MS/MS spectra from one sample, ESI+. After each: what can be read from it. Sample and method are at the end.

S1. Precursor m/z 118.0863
83.048 (2, C5H7O+ (H2O + NH3 lost)), 100.076 (15, C5H10NO+ (H2O lost)), 101.060 (30, C5H9O2+ (NH3 lost)), 102.062 (1), 118.086 (100, precursor)
Call: Composition C5H12NO2+; not identified further. Estimated probability 1.00. Retention 18 s.

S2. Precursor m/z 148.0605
84.045 (28, C4H6NO+ (CH2O2 + H2O lost)), 84.082 (3), 85.028 (2), 85.050 (1), 88.040 (2, C3H6NO2+ (C2H4O2 lost)), 102.055 (24, C4H8NO2+ (CH2O2 lost)), 103.060 (1), 104.053 (5), 130.049 (44, C5H8NO3+ (H2O lost)), 130.086 (8), 131.053 (3), 133.032 (4), 139.104 (1), 146.159 (1), 148.060 (100, precursor)
Call: C5H9NO4, seen as [M+H]+; assigned to glutamic acid, NC(CCC(=O)O)C(=O)O. Class: Carboxylic acids and derivatives. Estimated probability 0.92. Retention 18 s.
Ranked candidates for C5H9NO4 [M+H]+: glutamic acid, NC(CCC(=O)O)C(=O)O: 0.92; none of these: 0.08

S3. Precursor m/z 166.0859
81.068 (4), 84.961 (8), 93.071 (5, C7H9+ (C2H3NO2 lost)), 120.081 (95, C8H10N+ (CH2O2 lost)), 121.082 (5), 125.984 (9), 138.073 (5), 138.086 (5), 140.039 (5), 142.094 (4), 143.960 (4), 143.996 (9), 145.002 (9), 147.114 (7), 149.060 (8, C9H9O2+ (NH3 lost)), 150.051 (4), 162.010 (7), 166.087 (100, precursor)
Call: Composition C9H12NO2+; not identified further. Estimated probability 0.99. Retention 25 s.
Ranked candidates for C9H8O2 [M+NH4]+: Cinnamic acid, O=C(O)C=Cc1ccccc1: 0.22; none of these: 0.78

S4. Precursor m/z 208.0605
134.060 (5, C8H8NO+ (C2H2O3 lost)), 144.044 (3), 148.039 (2), 162.055 (100, C9H8NO2+ (CH2O2 lost)), 163.058 (12), 190.050 (38, C10H8NO3+ (H2O lost)), 191.053 (2), 208.061 (52, precursor)
Call: Ion C10H10NO4+, likely [M+H]+ of C10H9NO4; structure open. Estimated probability 0.98. Retention 109 s.
Ranked candidates for C10H9NO4 [M+H]+: 2-(6-hydroxy-2-oxo-1,3-dihydroindol-3-yl)acetic acid, O=C(O)CC1C(=O)Nc2cc(O)ccc21: 0.08; 2-(7-hydroxy-2-oxo-1,3-dihydroindol-3-yl)acetic acid, O=C(O)CC1C(=O)Nc2c(O)cccc21: 0.07; 2-(5-hydroxy-2-oxo-1,3-dihydroindol-3-yl)acetic acid, O=C(O)CC1C(=O)Nc2ccc(O)cc21 (in silico): 0.05; none of these: 0.80

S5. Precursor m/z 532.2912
126.020 (26), 181.100 (5), 197.115 (5), 208.065 (7, C7H14NO4S+), 212.148 (5, C12H22NS+), 226.161 (6), 335.236 (23, C24H31O+), 336.248 (6), 353.250 (10), 460.254 (21, C26H38NO4S+ (H8O4 lost)), 478.264 (21, C26H40NO5S+ (3 H2O lost)), 479.259 (6), 496.275 (100, C26H42NO6S+ (2 H2O lost)), 497.280 (27), 498.273 (6), 514.289 (35), 530.309 (5), 532.297 (29, precursor)
Call: Ion C26H46NO8S+, likely [M+H]+ of C26H45NO8S; structure open. Class: Steroids and steroid derivatives. Estimated probability 0.92. Retention 186 s.

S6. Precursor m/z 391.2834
119.084 (8), 121.098 (7), 135.117 (8, C10H15+), 161.133 (10, C12H17+), 168.094 (6), 197.136 (7), 199.149 (7, C15H19+), 207.136 (9), 221.152 (7, C14H21O2+), 243.172 (6), 249.183 (7), 337.254 (13, C24H33O+ (3 H2O lost)), 353.244 (7), 355.261 (43, C24H35O2+ (2 H2O lost)), 356.264 (11), 371.259 (11), 373.276 (100, C24H37O3+ (H2O lost)), 374.278 (24)
Call: Composition C24H39O4+; not identified further. Class: Steroids and steroid derivatives. Estimated probability 0.92. Retention 270 s.
Ranked candidates for C24H38O4 [M+H]+: 3alpha,12beta-Dihydroxy-5beta-chol-9(11)-en-24-oic Acid, CC(CCC(=O)O)C1CCC2C3CCC4CC(O)CCC4(C)C3=CC(O)C12C: 0.14; 7alpha-hydroxy-3-oxo-5beta-cholan-24-oate, CC(CCC(=O)O)C1CCC2C3C(O)CC4CC(=O)CCC4(C)C3CCC12C: 0.04; none of these: 0.82

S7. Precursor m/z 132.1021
86.097 (100, C5H12N+ (CH2O2 lost)), 102.947 (8), 112.030 (11), 115.036 (8), 122.016 (13), 128.986 (13), 132.101 (48, precursor)
Call: Ion C6H14NO2+, likely [M+H]+ of C6H13NO2; structure open. Estimated probability 0.99. Retention 275 s.
Ranked candidates for C6H13NO2 [M+H]+: Isoleucine, CCC(C)C(N)C(=O)O: 0.18; Leucine, CC(C)CC(N)C(=O)O: 0.05; none of these: 0.77

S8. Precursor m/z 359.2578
93.071 (7, C7H9+), 119.084 (6), 147.118 (6, C11H15+), 161.137 (6), 171.116 (6, C13H15+), 185.132 (7, C14H17+), 187.148 (8, C14H19+), 199.150 (6), 231.135 (6), 239.175 (6), 245.158 (5), 247.173 (5), 281.226 (12, C21H29+ (C2H6O3 lost)), 323.240 (7, C23H31O+ (2 H2O lost)), 341.249 (100, C23H33O2+ (H2O lost)), 342.252 (23), 357.280 (7), 359.256 (40, precursor)
Call: Composition C23H35O3+; not identified further. Estimated probability 0.98. Retention 286 s.

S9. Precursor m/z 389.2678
193.123 (7, C12H17O2+), 197.132 (8, C15H17+), 223.148 (8), 245.152 (10), 253.160 (8), 271.169 (11, C18H23O2+), 307.239 (8), 317.228 (11, C24H29+ (H8O4 lost)), 335.236 (36, C24H31O+ (3 H2O lost)), 336.242 (7), 353.247 (95, C24H33O2+ (2 H2O lost)), 354.254 (19, C24H34O2+•), 355.258 (14), 371.259 (55, C24H35O3+ (H2O lost)), 372.264 (12), 373.267 (11), 387.171 (6), 389.268 (100, precursor)
Call: Composition C24H37O4+; not identified further. Class: Steroids and steroid derivatives. Estimated probability 1.00. Retention 290 s.

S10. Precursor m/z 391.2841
107.087 (8), 135.115 (10), 147.119 (20), 149.131 (8), 161.131 (14), 185.139 (9), 213.163 (16, C16H21+), 215.178 (10, C16H23+), 225.166 (7), 241.195 (13, C18H25+), 245.153 (9, C16H21O2+), 309.258 (18, C23H33+ (CH6O4 lost)), 355.262 (100, C24H35O2+ (2 H2O lost)), 356.265 (18), 373.276 (67, C24H37O3+ (H2O lost)), 374.275 (24), 389.266 (14), 391.289 (24, precursor)
Call: Composition C24H39O4+; not identified further. Estimated probability 0.99. Retention 317 s.

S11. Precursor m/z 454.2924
155.011 (100, C3H8O5P+), 173.022 (16), 177.166 (19), 201.168 (9), 207.208 (10), 229.047 (38, C6H14O7P+), 282.276 (9), 301.847 (9), 313.272 (100, C19H37O3+), 314.278 (19), 333.021 (10), 357.237 (12), 436.277 (15), 437.288 (10), 439.320 (16), 439.358 (12), 446.133 (9), 454.293 (59, precursor)
Call: Fragments are those of a lysophosphatidylethanolamine. Mass fits LPE 16:0, C21H44NO7P, as [M+H]+. The spectrum gives chain length, not branching or attachment site. Retention 430 s.

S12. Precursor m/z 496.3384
86.099 (5), 104.108 (16, C5H14NO+), 125.000 (6, C2H6O4P+), 154.942 (5), 167.042 (5), 184.073 (54, C5H15NO4P+), 185.076 (6), 245.155 (4, C16H21O2+), 287.200 (4), 337.947 (6), 355.155 (4), 376.223 (5), 455.352 (10), 458.334 (6), 476.953 (4), 479.335 (6), 493.317 (5), 496.340 (100, precursor)
Call: Fragments are those of a lysophosphatidylcholine. Mass fits LPC 16:0, C24H50NO7P, as [M+H]+. Retention 436 s.

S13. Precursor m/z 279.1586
84.089 (7), 116.992 (11), 121.031 (10), 123.117 (6, C9H15+), 137.132 (8, C10H17+), 149.001 (8), 149.024 (100, C8H5O3+), 150.026 (20), 166.086 (7), 185.130 (9), 194.999 (7), 201.063 (8), 205.086 (9, C12H13O3+ (C4H10O lost)), 205.972 (8), 243.083 (6), 250.245 (7), 263.934 (7), 277.192 (7)
Call: Ion C16H23O4+, likely [M+H]+ of C16H22O4; structure open. Class: Benzene and substituted derivatives. Estimated probability 0.90. Retention 466 s.
Ranked candidates for C16H22O4 [M+H]+: Dibutyl phthalate, CCCCOC(=O)c1ccccc1C(=O)OCCCC: 0.25; Diisobutyl phthalate, CC(C)COC(=O)c1ccccc1C(=O)OCC(C)C: 0.04; none of these: 0.71

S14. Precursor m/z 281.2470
97.103 (50), 109.101 (31, C8H13+), 111.117 (83, C8H15+), 119.086 (25, C9H11+), 123.117 (38, C9H15+), 125.132 (21, C9H17+), 133.103 (30, C10H13+), 139.108 (22), 153.128 (22, C10H17O+), 163.151 (22), 165.127 (51, C11H17O+), 167.143 (38, C11H19O+), 193.158 (31, C13H21O+ (C5H12O lost)), 211.169 (37, C13H23O2+ (C5H10 lost)), 221.228 (38, C16H29+ (C2H4O2 lost)), 245.228 (53, C18H29+ (2 H2O lost)), 263.238 (100, C18H31O+ (H2O lost)), 281.246 (76, precursor)
Call: Composition C18H33O2+; not identified further. Estimated probability 1.00. Retention 571 s.

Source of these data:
Organism: Mus musculus
Acquired on: maXis
Material: cecum
Project: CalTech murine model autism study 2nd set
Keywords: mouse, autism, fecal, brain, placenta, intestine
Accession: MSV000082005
